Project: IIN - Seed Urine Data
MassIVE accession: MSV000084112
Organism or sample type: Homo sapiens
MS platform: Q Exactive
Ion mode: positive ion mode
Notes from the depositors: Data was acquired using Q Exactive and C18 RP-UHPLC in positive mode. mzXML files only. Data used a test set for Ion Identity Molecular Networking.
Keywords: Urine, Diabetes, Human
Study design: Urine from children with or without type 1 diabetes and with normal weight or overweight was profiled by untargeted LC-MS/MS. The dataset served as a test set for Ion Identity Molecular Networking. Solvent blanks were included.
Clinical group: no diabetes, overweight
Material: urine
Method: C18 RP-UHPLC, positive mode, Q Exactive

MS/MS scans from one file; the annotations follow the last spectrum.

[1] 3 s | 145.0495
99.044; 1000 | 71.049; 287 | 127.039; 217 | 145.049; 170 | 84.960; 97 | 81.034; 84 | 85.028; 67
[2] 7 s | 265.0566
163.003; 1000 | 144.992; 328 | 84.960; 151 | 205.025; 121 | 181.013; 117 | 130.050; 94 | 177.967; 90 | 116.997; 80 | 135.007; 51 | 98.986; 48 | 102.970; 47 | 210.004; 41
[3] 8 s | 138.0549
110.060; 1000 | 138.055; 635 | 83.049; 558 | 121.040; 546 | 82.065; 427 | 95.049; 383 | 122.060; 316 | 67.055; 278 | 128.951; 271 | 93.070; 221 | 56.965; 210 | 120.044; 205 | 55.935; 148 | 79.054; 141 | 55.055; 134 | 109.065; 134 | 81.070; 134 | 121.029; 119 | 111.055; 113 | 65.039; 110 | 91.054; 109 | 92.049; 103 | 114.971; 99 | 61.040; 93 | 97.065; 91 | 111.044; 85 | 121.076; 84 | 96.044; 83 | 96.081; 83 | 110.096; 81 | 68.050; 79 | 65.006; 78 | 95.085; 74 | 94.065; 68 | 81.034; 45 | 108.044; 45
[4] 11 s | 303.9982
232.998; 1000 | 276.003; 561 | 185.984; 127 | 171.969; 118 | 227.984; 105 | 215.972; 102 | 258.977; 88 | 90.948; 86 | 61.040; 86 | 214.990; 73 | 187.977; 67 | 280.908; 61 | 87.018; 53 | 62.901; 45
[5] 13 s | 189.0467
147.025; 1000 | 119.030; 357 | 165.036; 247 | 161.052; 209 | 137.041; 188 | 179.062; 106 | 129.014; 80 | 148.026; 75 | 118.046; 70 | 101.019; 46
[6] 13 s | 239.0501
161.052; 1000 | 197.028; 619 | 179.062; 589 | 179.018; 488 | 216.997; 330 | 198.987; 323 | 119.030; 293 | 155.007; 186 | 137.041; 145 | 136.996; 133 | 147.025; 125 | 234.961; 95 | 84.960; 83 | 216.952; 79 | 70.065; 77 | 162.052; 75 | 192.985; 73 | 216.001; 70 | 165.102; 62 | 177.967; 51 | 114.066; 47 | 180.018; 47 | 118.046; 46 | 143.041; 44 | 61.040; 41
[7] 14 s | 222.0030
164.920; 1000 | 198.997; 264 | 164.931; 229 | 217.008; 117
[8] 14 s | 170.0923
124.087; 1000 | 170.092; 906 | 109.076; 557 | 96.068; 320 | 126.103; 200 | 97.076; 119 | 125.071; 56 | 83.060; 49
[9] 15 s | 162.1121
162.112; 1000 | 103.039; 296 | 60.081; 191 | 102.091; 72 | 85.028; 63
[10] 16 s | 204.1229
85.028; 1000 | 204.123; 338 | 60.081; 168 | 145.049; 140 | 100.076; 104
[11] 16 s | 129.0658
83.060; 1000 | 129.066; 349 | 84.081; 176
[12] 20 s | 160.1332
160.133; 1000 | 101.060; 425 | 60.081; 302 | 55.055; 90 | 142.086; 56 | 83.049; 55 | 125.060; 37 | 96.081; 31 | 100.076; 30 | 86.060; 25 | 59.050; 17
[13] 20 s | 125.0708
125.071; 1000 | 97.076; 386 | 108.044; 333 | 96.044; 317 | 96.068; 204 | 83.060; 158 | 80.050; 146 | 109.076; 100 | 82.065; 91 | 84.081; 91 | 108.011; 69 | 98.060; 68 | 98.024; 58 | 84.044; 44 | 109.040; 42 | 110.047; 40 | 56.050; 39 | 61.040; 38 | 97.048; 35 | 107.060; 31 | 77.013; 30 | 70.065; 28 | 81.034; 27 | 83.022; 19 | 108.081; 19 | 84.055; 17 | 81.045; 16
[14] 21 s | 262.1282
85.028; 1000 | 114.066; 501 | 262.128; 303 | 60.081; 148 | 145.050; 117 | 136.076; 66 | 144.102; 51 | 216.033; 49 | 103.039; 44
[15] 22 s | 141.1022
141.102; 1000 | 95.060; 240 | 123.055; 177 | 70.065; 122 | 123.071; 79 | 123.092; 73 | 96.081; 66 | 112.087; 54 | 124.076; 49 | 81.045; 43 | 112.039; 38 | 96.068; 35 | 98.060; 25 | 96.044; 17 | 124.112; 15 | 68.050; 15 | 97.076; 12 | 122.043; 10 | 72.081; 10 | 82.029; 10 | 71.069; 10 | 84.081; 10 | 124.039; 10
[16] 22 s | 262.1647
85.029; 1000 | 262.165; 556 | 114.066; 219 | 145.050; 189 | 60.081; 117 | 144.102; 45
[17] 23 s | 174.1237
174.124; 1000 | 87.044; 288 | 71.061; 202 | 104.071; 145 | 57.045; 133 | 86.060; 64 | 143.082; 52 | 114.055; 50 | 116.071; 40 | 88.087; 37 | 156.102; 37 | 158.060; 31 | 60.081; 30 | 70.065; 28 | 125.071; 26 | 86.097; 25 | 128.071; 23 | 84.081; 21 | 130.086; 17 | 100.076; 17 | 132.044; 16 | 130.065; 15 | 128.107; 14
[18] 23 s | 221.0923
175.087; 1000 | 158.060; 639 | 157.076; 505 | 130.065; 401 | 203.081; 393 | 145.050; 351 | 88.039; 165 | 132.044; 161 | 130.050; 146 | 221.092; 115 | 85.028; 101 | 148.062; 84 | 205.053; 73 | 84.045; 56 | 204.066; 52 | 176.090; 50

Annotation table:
1 (145.0495): Composition C6H9O4+; not identified further.
Peaks: 145.049 C6H9O4+ precursor; 127.039 C6H7O3+ (loss of H2O); 99.044 C5H7O2+ (loss of CH2O2); 85.028 C4H5O2+ (loss of C2H4O2); 81.034 C5H5O+ (loss of CH2O2 + H2O); 71.049 C4H7O+ (loss of C2H2O3)
2 (265.0566): Unassigned.
3 (138.0549): Composition C7H8NO2+; not identified further.
Peaks: 138.055 C7H8NO2+ precursor; 121.029 C7H5O2+ (loss of NH3); 120.044 C7H6NO+ (loss of H2O); 111.044 C6H7O2+ (loss of HCN); 110.060 C6H8NO+ (loss of CO); 108.044 C6H6NO+ (loss of CH2O); 96.044 C5H6NO+ (loss of C2H2O); 95.049 C6H7O+ (loss of HNCO); 94.065 C6H8N+ (loss of CO2); 92.049 C6H6N+ (loss of CH2O2); 83.049 C5H7O+ (loss of C2HNO); 82.065 C5H8N+ (loss of C2O2); 81.034 C5H5O+ (loss of C2H3NO); 79.054 C6H7+ (loss of CHNO2); 68.050 C4H6N+ (loss of C3H2O2); 67.055 C5H7+ (loss of C2HNO2); 65.039 C5H5+ (loss of C2H3NO2); 55.055 C4H7+ (loss of C3HNO2)
4 (303.9982): Not annotated.
5 (189.0467): No confident match or formula.
6 (239.0501): No confident match or formula.
7 (222.0030): Unknown.
8 (170.0923): [M+H]+ of 3-methylhistidine (C7H11N3O2); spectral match. Cn1cncc1CC(N)C(=O)O Alternative with the same formula: 1-Methyl-L-histidine (Cn1cnc(CC(N)C(=O)O)c1). (Carboxylic acids and derivatives).
Peaks: 170.092 C7H12N3O2+ precursor; 126.103 C6H12N3+ (loss of CO2); 125.071 C6H9N2O+ (loss of CH3NO); 124.087 C6H10N3+ (loss of CH2O2); 109.076 C6H9N2+ (loss of CH3NO2); 97.076 C5H9N2+ (loss of C2H3NO2); 83.060 C4H7N2+ (loss of C3H5NO2)
9 (162.1121): Composition C7H16NO3+; not identified further. Estimated probability 1.00.
Peaks: 162.112 C7H16NO3+ precursor; 103.039 C4H7O3+ (loss of C3H9N); 102.091 C5H12NO+ (loss of C2H4O2); 85.028 C4H5O2+ (loss of C3H11NO); 60.081 C3H10N+ (loss of C4H6O3)
10 (204.1229): Composition C9H18NO4+; not identified further. Class: Carboxylic acids and derivatives.
Peaks: 204.123 C9H18NO4+ precursor; 145.049 C6H9O4+ (loss of C3H9N); 100.076 C5H10NO+ (loss of C4H8O3); 85.028 C4H5O2+ (loss of C5H13NO2); 60.081 C3H10N+ (loss of C6H8O4)
11 (129.0658): Composition C5H9N2O2+; not identified further. Class: Carboxylic acids and derivatives. Estimated probability 1.00.
Chance of each structure: 0.30 Glutamine, NC(=O)CCC(N)C(=O)O as [M+H-H2O]+; 0.17 2-Amino-4-cyanobutanoic acid, N#CCCC(N)C(=O)O as [M+H]+; 0.06 5-amino-3,4-dihydro-2H-pyrrole-2-carboxylic acid, NC1=NC(C(=O)O)CC1 as [M+H]+; 0.47 other
Peaks: 129.066 C5H9N2O2+ precursor; 83.060 C4H7N2+ (loss of CH2O2)
12 (160.1332): Composition C8H18NO2+; not identified further.
Peaks: 160.133 C8H18NO2+ precursor; 101.060 C5H9O2+ (loss of C3H9N); 100.076 C5H10NO+ (loss of C3H8O); 96.081 C6H10N+ (loss of C2H8O2); 86.060 C4H8NO+ (loss of C4H10O); 83.049 C5H7O+ (loss of C3H11NO); 60.081 C3H10N+ (loss of C5H8O2); 59.050 C3H7O+ (loss of C5H11NO); 55.055 C4H7+ (loss of C4H11NO2)
13 (125.0708): Composition C6H9N2O+; not identified further. Possibly formed in the source. Estimated probability 0.99.
Peaks: 125.071 C6H9N2O+ precursor; 110.047 C5H6N2O+•; 109.040 C5H5N2O+ (loss of CH4); 108.044 C6H6NO+ (loss of NH3); 107.060 C6H7N2+ (loss of H2O); 98.060 C5H8NO+ (loss of HCN); 97.076 C5H9N2+ (loss of CO); 96.044 C5H6NO+ (loss of CH3N); 84.044 C4H6NO+ (loss of C2H3N); 83.060 C4H7N2+ (loss of C2H2O); 82.065 C5H8N+ (loss of HNCO); 81.045 C4H5N2+ (loss of C2H4O); 81.034 C5H5O+ (loss of CH4N2); 80.050 C5H6N+ (loss of CH3NO); 77.013 C4HN2+ (loss of C2H8O); 70.065 C4H8N+ (loss of C2HNO); 56.050 C3H6N+ (loss of C3H3NO)
14 (262.1282): Level 3: CAR 4:1;O2 | C11H19NO6 | [M+H]+.
Peaks: 262.128 C11H20NO6+ precursor; 145.050 C6H9O4+ (loss of C5H11NO2); 144.102 C7H14NO2+ (loss of C4H6O4); 136.076 C8H10NO+ (loss of C3H10O5); 103.039 C4H7O3+ (loss of C7H13NO3); 85.028 C4H5O2+ (loss of C7H15NO4); 60.081 C3H10N+
15 (141.1022): Composition C7H13N2O+; not identified further.
Peaks: 141.102 C7H13N2O+ precursor; 124.076 C7H10NO+ (loss of NH3); 123.092 C7H11N2+ (loss of H2O); 98.060 C5H8NO+ (loss of C2H5N); 97.076 C5H9N2+ (loss of C2H4O); 96.081 C6H10N+ (loss of CH3NO); 96.044 C5H6NO+ (loss of C2H7N); 95.060 C5H7N2+ (loss of C2H6O); 84.081 C5H10N+ (loss of C2H3NO); 82.029 C4H4NO+ (loss of C3H9N); 81.045 C4H5N2+ (loss of C3H8O); 72.081 C4H10N+ (loss of C3H3NO); 70.065 C4H8N+ (loss of C3H5NO); 68.050 C4H6N+ (loss of C3H7NO)
16 (262.1647): CAR 5:0;O, C12H23NO5, [M+H]+; acylcarnitine by its class-specific fragments. Only the carbons, unsaturation and extra oxygens of the chain are known.
Peaks: 262.165 C12H24NO5+ precursor; 145.050 C6H9O4+ (loss of C6H15NO); 144.102 C7H14NO2+ (loss of C5H10O3); 85.029 C4H5O2+ (loss of C8H19NO3); 60.081 C3H10N+
17 (174.1237): C7H16N3O2+; most likely C7H15N3O2 as [M+H]+. No structure assigned. Class: Carboxylic acids and derivatives. Estimated probability 0.95.
Chance of each structure for C7H15N3O2 [M+H]+: 0.21 CN=C(NC)NCCCC(=O)O (in silico); 0.79 other
Peaks: 174.124 C7H16N3O2+ precursor; 143.082 C6H11N2O2+ (loss of CH5N); 130.086 C6H12NO2+ (loss of CH4N2); 128.071 C6H10NO2+ (loss of CH6N2); 125.071 C6H9N2O+ (loss of CH7NO); 116.071 C5H10NO2+ (loss of C2H6N2); 114.055 C5H8NO2+ (loss of C2H8N2); 104.071 C4H10NO2+ (loss of C3H6N2); 100.076 C5H10NO+ (loss of C2H6N2O); 88.087 C3H10N3+ (loss of C4H6O2); 87.044 C4H7O2+ (loss of C3H9N3); 86.097 C5H12N+ (loss of C2H4N2O2); 86.060 C4H8NO+ (loss of C3H8N2O); 84.081 C5H10N+ (loss of C2H6N2O2); 71.061 C3H7N2+ (loss of C4H9NO2); 70.065 C4H8N+ (loss of C3H8N2O2); 60.081 C3H10N+ (loss of C4H6N2O2); 57.045 C2H5N2+ (loss of C5H11NO2)
18 (221.0923): C11H13N2O3+; most likely C11H12N2O3 as [M+H]+. No structure assigned.
Chance of each structure for C11H12N2O3 [M+H]+: 0.33 Oxindolylalanine, NC(CC1C(=O)Nc2ccccc21)C(=O)O; 0.12 O=C(O)C1CC2(O)c3ccccc3NC2N1; 0.05 O=CC1CC2(O)c3ccccc3NC2(O)N1; 0.50 other
Peaks: 221.092 C11H13N2O3+ precursor; 204.066 C11H10NO3+ (loss of NH3); 203.081 C11H11N2O2+ (loss of H2O); 175.087 C10H11N2O+ (loss of CH2O2); 158.060 C10H8NO+ (loss of CH5NO2); 157.076 C10H9N2+ (loss of CH2O2 + H2O); 132.044 C8H6NO+ (loss of C3H7NO2); 130.065 C9H8N+ (loss of C2H5NO3); 130.050 C5H8NO3+ (loss of C6H5N); 88.039 C3H6NO2+ (loss of C8H7NO); 85.028 C4H5O2+ (loss of C7H8N2O); 84.045 C4H6NO+ (loss of C7H7NO2)
